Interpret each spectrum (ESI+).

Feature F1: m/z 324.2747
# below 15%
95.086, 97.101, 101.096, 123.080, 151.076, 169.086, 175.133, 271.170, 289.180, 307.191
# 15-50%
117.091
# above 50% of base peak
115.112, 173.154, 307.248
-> Likely formula C16H34O5 ([M+NH4]+, ion C16H38NO5+). Class: Organooxygen compounds. It comes off at 9.2 min.
Peaks:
95.086 C7H11+
97.101 C7H13+
101.096 C6H13O+
115.112 C7H15O+
117.091 C6H13O2+
173.154 C10H21O2+
175.133 C9H19O3+
307.248 C16H35O5+
Possible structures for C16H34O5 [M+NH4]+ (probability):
CCCCOCC(C)OCC(C)OCC(C)OCC(C)O: 0.45
3-[3-[3-(3-butoxypropoxy)propoxy]propoxy]propan-1-ol, CCCCOCCCOCCCOCCCOCCCO: 0.16
2-[2-[2-(2-butoxypropoxy)propoxy]propoxy]propan-1-ol, CCCCOC(C)COC(C)COC(C)COC(C)CO: 0.04
none of these: 0.35

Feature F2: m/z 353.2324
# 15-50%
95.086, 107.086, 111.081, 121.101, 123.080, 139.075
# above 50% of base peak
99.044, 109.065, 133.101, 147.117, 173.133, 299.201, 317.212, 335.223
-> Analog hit: FA 18:2;O3 | [M+H-H2O]+ | delta +42.0106 | +C2H2O. Ion formula C20H33O5+. The scaffold is a hypothesis. It comes off at 9.1 min.
Peaks:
95.086 C7H11+
107.086 C8H11+
109.065 C7H9O+
111.081 C7H11O+
139.075 C8H11O2+
147.117 C11H15+
173.133 C13H17+
299.201 C20H27O2+
317.212 C20H29O3+
335.223 C20H31O4+

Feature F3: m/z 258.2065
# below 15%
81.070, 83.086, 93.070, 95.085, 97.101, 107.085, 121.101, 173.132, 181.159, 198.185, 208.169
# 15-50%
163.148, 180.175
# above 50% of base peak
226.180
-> Likely formula C14H27NO3 ([M+H]+, ion C14H28NO3+). Class: Fatty Acyls. It comes off at 9.2 min.
Peaks:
81.070 C6H9+
83.086 C6H11+
93.070 C7H9+
95.085 C7H11+
97.101 C7H13+
107.085 C8H11+
163.148 C12H19+
173.132 C13H17+
180.175 C12H22N+
181.159 C12H21O+
198.185 C12H24NO+
208.169 C13H22NO+
226.180 C13H24NO2+
Possible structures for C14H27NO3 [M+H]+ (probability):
COC(=O)CCCCCCCCCCCC(N)=O (in silico): 0.09
14-amino-14-oxotetradecanoic acid, NC(=O)CCCCCCCCCCCCC(=O)O (in silico): 0.03
none of these: 0.88

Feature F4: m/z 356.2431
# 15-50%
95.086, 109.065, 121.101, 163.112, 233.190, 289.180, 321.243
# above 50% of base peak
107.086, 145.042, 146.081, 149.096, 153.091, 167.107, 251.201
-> Ion formula C19H34NO5+; adduct and structure open. It comes off at 9.0 min.
Peaks:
95.086 C7H11+
107.086 C8H11+
109.065 C7H9O+
153.091 C9H13O2+
163.112 C11H15O+
167.107 C10H15O2+
233.190 C16H25O+
251.201 C16H27O2+
289.180 C18H25O3+

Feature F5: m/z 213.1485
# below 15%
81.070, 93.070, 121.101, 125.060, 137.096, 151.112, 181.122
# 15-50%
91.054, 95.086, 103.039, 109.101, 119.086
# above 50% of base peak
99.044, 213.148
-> Ion formula C12H21O3+; adduct and structure open. It comes off at 9.4 min.
Peaks:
81.070 C6H9+
91.054 C7H7+
93.070 C7H9+
95.086 C7H11+
99.044 C5H7O2+
103.039 C4H7O3+
109.101 C8H13+
119.086 C9H11+
125.060 C7H9O2+
137.096 C9H13O+
151.112 C10H15O+
181.122 C11H17O2+
213.148 C12H21O3+ (precursor)

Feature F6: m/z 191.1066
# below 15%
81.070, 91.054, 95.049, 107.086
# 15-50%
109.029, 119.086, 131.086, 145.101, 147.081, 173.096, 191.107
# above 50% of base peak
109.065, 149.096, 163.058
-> Ion formula C12H15O2+; adduct and structure open. It comes off at 9.4 min.
Peaks:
81.070 C6H9+
91.054 C7H7+
95.049 C6H7O+
107.086 C8H11+
109.029 C6H5O2+
109.065 C7H9O+
119.086 C9H11+
131.086 C10H11+
145.101 C11H13+
147.081 C10H11O+
173.096 C12H13O+
191.107 C12H15O2+ (precursor)

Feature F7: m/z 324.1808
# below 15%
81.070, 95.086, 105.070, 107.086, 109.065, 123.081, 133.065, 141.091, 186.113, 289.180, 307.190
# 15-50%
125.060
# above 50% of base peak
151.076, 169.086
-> Likely formula C17H22O5 ([M+NH4]+, ion C17H26NO5+). It comes off at 9.0 min.
Peaks:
95.086 C7H11+
105.070 C8H9+
125.060 C7H9O2+
133.065 C9H9O+
151.076 C9H11O2+
169.086 C9H13O3+

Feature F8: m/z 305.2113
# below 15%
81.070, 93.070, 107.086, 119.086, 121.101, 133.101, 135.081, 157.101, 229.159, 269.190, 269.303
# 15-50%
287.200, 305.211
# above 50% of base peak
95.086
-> Ion formula C19H29O3+; adduct and structure open. It comes off at 9.5 min.
Peaks:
81.070 C6H9+
93.070 C7H9+
95.086 C7H11+
107.086 C8H11+
119.086 C9H11+
157.101 C12H13+
229.159 C16H21O+
269.190 C19H25O+
287.200 C19H27O2+
305.211 C19H29O3+ (precursor)

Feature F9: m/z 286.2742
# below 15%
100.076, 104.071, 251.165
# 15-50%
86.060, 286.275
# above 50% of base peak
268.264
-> Likely formula C17H35NO2 ([M+H]+, ion C17H36NO2+). It comes off at 9.0 min.
Peaks:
86.060 C4H8NO+
100.076 C5H10NO+
268.264 C17H34NO+
286.275 C17H36NO2+ (precursor)

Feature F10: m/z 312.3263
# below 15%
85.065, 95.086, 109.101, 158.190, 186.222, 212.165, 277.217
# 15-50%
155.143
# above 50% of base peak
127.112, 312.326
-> Ion formula C20H42NO+; adduct and structure open. It comes off at 9.5 min.
Peaks:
85.065 C5H9O+
127.112 C8H15O+
155.143 C10H19O+
158.190 C10H24N+
186.222 C12H28N+
312.326 C20H42NO+ (precursor)

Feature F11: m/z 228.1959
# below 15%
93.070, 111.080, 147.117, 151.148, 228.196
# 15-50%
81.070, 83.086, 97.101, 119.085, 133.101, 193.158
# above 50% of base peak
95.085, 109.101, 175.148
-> Ion formula C13H26NO2+; adduct and structure open. Class: Fatty Acyls. It comes off at 9.4 min.
Peaks:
81.070 C6H9+
83.086 C6H11+
93.070 C7H9+
95.085 C7H11+
97.101 C7H13+
109.101 C8H13+
111.080 C7H11O+
119.085 C9H11+
147.117 C11H15+
151.148 C11H19+
175.148 C13H19+
193.158 C13H21O+
228.196 C13H26NO2+ (precursor)

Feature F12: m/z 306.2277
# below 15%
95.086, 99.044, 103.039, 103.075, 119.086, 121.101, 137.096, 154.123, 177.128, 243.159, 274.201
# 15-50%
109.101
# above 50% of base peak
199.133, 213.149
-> Ion formula C15H32NO5+; adduct and structure open. This ion alone may not settle the call. It comes off at 9.4 min.
Peaks:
95.086 C7H11+
99.044 C5H7O2+
103.039 C4H7O3+
103.075 C5H11O2+
109.101 C8H13+
119.086 C9H11+
137.096 C9H13O+
154.123 C9H16NO+
177.128 C12H17O+
213.149 C12H21O3+
243.159 C13H23O4+
274.201 C14H28NO4+

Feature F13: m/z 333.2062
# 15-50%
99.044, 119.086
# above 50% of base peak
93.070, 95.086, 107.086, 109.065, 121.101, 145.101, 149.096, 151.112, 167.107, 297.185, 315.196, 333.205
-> Ion formula C20H29O4+; adduct and structure open. It comes off at 9.3 min.
Peaks:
93.070 C7H9+
95.086 C7H11+
99.044 C5H7O2+
107.086 C8H11+
109.065 C7H9O+
119.086 C9H11+
145.101 C11H13+
151.112 C10H15O+
167.107 C10H15O2+
297.185 C20H25O2+
315.196 C20H27O3+
333.205 C20H29O4+ (precursor)

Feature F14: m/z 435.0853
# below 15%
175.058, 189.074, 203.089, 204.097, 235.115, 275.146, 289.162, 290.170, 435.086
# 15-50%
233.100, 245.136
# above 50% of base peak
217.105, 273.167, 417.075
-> No confident match or formula. It comes off at 9.1 min.

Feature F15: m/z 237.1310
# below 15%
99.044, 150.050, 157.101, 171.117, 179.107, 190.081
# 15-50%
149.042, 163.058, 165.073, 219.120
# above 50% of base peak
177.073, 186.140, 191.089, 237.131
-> Ion formula C14H21OS+; adduct and structure open. It comes off at 9.0 min.
Peaks:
149.042 C9H9S+
150.050 C9H10S+•
157.101 C12H13+
163.058 C10H11S+
165.073 C10H13S+
171.117 C13H15+
177.073 C11H13S+
186.140 C14H18+•
190.081 C12H14S+•
191.089 C12H15S+
219.120 C14H19S+
237.131 C14H21OS+ (precursor)

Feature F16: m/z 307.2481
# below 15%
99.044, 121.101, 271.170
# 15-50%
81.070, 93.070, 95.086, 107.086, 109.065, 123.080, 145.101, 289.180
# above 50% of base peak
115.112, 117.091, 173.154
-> Likely formula C16H34O5 ([M+H]+, ion C16H35O5+). Class: Organooxygen compounds. It comes off at 9.2 min.
Peaks:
81.070 C6H9+
93.070 C7H9+
95.086 C7H11+
99.044 C5H7O2+
107.086 C8H11+
109.065 C7H9O+
115.112 C7H15O+
117.091 C6H13O2+
145.101 C11H13+
173.154 C10H21O2+

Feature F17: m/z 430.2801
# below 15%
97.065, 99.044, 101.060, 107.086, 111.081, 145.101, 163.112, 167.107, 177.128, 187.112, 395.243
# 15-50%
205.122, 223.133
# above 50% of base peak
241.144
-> Likely formula C22H36O7 ([M+NH4]+, ion C22H40NO7+). It comes off at 9.4 min.
Peaks:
97.065 C6H9O+
99.044 C5H7O2+
101.060 C5H9O2+
107.086 C8H11+
111.081 C7H11O+
145.101 C11H13+
163.112 C11H15O+
167.107 C10H15O2+
177.128 C12H17O+
187.112 C13H15O+
205.122 C13H17O2+
223.133 C13H19O3+
241.144 C13H21O4+
395.243 C22H35O6+

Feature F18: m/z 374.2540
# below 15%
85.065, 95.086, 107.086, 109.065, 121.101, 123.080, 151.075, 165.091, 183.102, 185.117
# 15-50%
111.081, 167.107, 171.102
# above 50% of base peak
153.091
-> Likely formula C19H32O6 ([M+NH4]+, ion C19H36NO6+). It comes off at 9.2 min.
Peaks:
85.065 C5H9O+
95.086 C7H11+
107.086 C8H11+
109.065 C7H9O+
111.081 C7H11O+
151.075 C9H11O2+
153.091 C9H13O2+
165.091 C10H13O2+
167.107 C10H15O2+
171.102 C9H15O3+
183.102 C10H15O3+
185.117 C10H17O3+

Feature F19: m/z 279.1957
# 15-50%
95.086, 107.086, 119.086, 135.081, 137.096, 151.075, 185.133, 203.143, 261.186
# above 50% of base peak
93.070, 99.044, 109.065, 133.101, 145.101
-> Likely formula C17H26O3 ([M+H]+, ion C17H27O3+). It comes off at 9.2 min.
Peaks:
93.070 C7H9+
95.086 C7H11+
99.044 C5H7O2+
107.086 C8H11+
109.065 C7H9O+
119.086 C9H11+
137.096 C9H13O+
145.101 C11H13+
151.075 C9H11O2+
185.133 C14H17+
203.143 C14H19O+
261.186 C17H25O2+

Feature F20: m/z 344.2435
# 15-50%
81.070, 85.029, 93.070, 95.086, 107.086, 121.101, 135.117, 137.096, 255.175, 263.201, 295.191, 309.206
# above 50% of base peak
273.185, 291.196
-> Likely formula C18H30O5 ([M+NH4]+, ion C18H34NO5+). It comes off at 9.1 min.
Peaks:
81.070 C6H9+
85.029 C4H5O2+
93.070 C7H9+
95.086 C7H11+
107.086 C8H11+
135.117 C10H15+
137.096 C9H13O+
255.175 C18H23O+
263.201 C17H27O2+
273.185 C18H25O2+
291.196 C18H27O3+
295.191 C17H27O4+
309.206 C18H29O4+

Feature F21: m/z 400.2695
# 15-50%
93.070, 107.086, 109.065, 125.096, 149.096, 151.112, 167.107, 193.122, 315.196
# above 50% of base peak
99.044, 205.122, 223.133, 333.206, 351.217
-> Ion formula C21H38NO6+; adduct and structure open. It comes off at 9.3 min.
Peaks:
93.070 C7H9+
99.044 C5H7O2+
107.086 C8H11+
109.065 C7H9O+
125.096 C8H13O+
151.112 C10H15O+
167.107 C10H15O2+
193.122 C12H17O2+
205.122 C13H17O2+
223.133 C13H19O3+
315.196 C20H27O3+
333.206 C20H29O4+
351.217 C20H31O5+

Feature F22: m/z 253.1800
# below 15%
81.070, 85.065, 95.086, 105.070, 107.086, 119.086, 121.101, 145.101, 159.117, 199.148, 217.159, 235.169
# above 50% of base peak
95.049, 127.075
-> Ion formula C15H25O3+; adduct and structure open. It comes off at 9.0 min.
Peaks:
81.070 C6H9+
85.065 C5H9O+
95.049 C6H7O+
95.086 C7H11+
105.070 C8H9+
107.086 C8H11+
119.086 C9H11+
127.075 C7H11O2+
159.117 C12H15+
199.148 C15H19+
217.159 C15H21O+
235.169 C15H23O2+

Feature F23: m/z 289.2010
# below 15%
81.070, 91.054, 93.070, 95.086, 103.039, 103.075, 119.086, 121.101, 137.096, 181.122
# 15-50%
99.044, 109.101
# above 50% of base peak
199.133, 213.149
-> Likely formula C15H28O5 ([M+H]+, ion C15H29O5+). It comes off at 9.4 min.
Peaks:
81.070 C6H9+
91.054 C7H7+
93.070 C7H9+
95.086 C7H11+
99.044 C5H7O2+
103.039 C4H7O3+
103.075 C5H11O2+
109.101 C8H13+
119.086 C9H11+
137.096 C9H13O+
199.133 C11H19O3+
213.149 C12H21O3+

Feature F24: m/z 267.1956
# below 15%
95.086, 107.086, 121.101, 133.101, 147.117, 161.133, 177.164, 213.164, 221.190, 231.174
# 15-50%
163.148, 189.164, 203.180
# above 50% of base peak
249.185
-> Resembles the [M+H-H2O]+ spectrum of 12,15-dihydroxy-7-methyl-8-oxabicyclo[11.3.0]hexadeca-2,10-dien-9-one (CC1CCCC=CC2CC(O)CC2C(O)C=CC(=O)O1, m/z 263.1642); the precursor differs by +H4. Ion formula C16H27O3+. Treat the relationship as a lead only. It comes off at 9.1 min.
Peaks:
95.086 C7H11+
107.086 C8H11+
147.117 C11H15+
161.133 C12H17+
163.148 C12H19+
177.164 C13H21+
189.164 C14H21+
203.180 C15H23+
213.164 C16H21+
221.190 C15H25O+
231.174 C16H23O+
249.185 C16H25O2+

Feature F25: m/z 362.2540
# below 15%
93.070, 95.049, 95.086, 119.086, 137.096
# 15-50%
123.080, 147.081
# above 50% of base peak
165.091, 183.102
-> Ion formula C18H36NO6+; adduct and structure open. It comes off at 9.1 min.
Peaks:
93.070 C7H9+
95.049 C6H7O+
95.086 C7H11+
137.096 C9H13O+
147.081 C10H11O+
165.091 C10H13O2+
183.102 C10H15O3+

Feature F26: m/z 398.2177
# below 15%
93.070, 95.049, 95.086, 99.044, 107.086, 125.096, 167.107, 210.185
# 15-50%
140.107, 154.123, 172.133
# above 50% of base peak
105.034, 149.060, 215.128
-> Ion formula C20H32NO7+; adduct and structure open. It comes off at 9.5 min.
Peaks:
93.070 C7H9+
95.049 C6H7O+
95.086 C7H11+
99.044 C5H7O2+
105.034 C7H5O+
107.086 C8H11+
125.096 C8H13O+
149.060 C9H9O2+
154.123 C9H16NO+
167.107 C10H15O2+
172.133 C9H18NO2+
210.185 C13H24NO+
215.128 C11H19O4+

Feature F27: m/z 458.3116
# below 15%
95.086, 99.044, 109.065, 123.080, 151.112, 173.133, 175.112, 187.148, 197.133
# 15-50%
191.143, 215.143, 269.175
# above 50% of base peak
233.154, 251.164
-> Likely formula C24H40O7 ([M+NH4]+, ion C24H44NO7+). Class: Prenol lipids. It comes off at 9.3 min.
Peaks:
95.086 C7H11+
99.044 C5H7O2+
109.065 C7H9O+
151.112 C10H15O+
173.133 C13H17+
175.112 C12H15O+
187.148 C14H19+
191.143 C13H19O+
197.133 C15H17+
215.143 C15H19O+
233.154 C15H21O2+
251.164 C15H23O3+
269.175 C15H25O4+

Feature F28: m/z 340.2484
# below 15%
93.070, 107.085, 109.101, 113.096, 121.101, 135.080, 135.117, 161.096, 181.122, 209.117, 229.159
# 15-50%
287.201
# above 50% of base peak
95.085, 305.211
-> Ion formula C19H34NO4+; adduct and structure open. It comes off at 9.5 min.
Peaks:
93.070 C7H9+
95.085 C7H11+
107.085 C8H11+
109.101 C8H13+
113.096 C7H13O+
135.117 C10H15+
161.096 C11H13O+
181.122 C11H17O2+
209.117 C12H17O3+
229.159 C16H21O+
287.201 C19H27O2+
305.211 C19H29O3+

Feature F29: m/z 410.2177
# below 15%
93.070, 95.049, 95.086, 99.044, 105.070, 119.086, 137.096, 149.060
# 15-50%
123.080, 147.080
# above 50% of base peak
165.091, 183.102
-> Likely formula C21H28O7 ([M+NH4]+, ion C21H32NO7+). It comes off at 9.3 min.
Peaks:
93.070 C7H9+
95.049 C6H7O+
95.086 C7H11+
137.096 C9H13O+
147.080 C10H11O+
149.060 C9H9O2+
165.091 C10H13O2+
183.102 C10H15O3+

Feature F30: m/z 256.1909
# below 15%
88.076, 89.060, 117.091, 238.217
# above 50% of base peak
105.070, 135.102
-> Ion formula C14H26NO3+; adduct and structure open. Class: Benzene and substituted derivatives. It comes off at 9.2 min.
Peaks:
105.070 C8H9+
117.091 C6H13O2+
135.102 C6H15O3+

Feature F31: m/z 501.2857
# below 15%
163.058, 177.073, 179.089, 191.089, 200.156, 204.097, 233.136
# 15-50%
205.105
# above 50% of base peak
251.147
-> Unknown. It comes off at 9.4 min.

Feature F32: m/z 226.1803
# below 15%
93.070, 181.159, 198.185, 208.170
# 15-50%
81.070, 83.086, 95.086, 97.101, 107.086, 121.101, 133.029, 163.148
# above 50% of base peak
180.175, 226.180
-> Ion formula C13H24NO2+; adduct and structure open. It comes off at 9.2 min.
Peaks:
81.070 C6H9+
83.086 C6H11+
93.070 C7H9+
95.086 C7H11+
97.101 C7H13+
107.086 C8H11+
163.148 C12H19+
180.175 C12H22N+
181.159 C12H21O+
198.185 C12H24NO+
208.170 C13H22NO+
226.180 C13H24NO2+ (precursor)
Possible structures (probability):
13-amino-13-oxotridecanoic acid, NC(=O)CCCCCCCCCCCC(=O)O as [M+H-H2O]+ (in silico): 0.09
azacyclotetradecane-2,14-dione, O=C1CCCCCCCCCCCC(=O)N1 as [M+H]+: 0.03
12-(methylamino)-12-oxododecanoic acid, CNC(=O)CCCCCCCCCCC(=O)O as [M+H-H2O]+: 0.03
none of these: 0.85

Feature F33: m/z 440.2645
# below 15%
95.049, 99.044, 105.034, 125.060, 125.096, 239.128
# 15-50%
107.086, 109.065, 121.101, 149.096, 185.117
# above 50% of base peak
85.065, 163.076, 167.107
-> Likely formula C23H34O7 ([M+NH4]+, ion C23H38NO7+). It comes off at 9.5 min.
Peaks:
85.065 C5H9O+
95.049 C6H7O+
99.044 C5H7O2+
105.034 C7H5O+
107.086 C8H11+
109.065 C7H9O+
125.060 C7H9O2+
125.096 C8H13O+
163.076 C10H11O2+
167.107 C10H15O2+
185.117 C10H17O3+
239.128 C13H19O4+

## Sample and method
Source given for the study: environmental samples
Mass spectrometer: Q Exactive
Study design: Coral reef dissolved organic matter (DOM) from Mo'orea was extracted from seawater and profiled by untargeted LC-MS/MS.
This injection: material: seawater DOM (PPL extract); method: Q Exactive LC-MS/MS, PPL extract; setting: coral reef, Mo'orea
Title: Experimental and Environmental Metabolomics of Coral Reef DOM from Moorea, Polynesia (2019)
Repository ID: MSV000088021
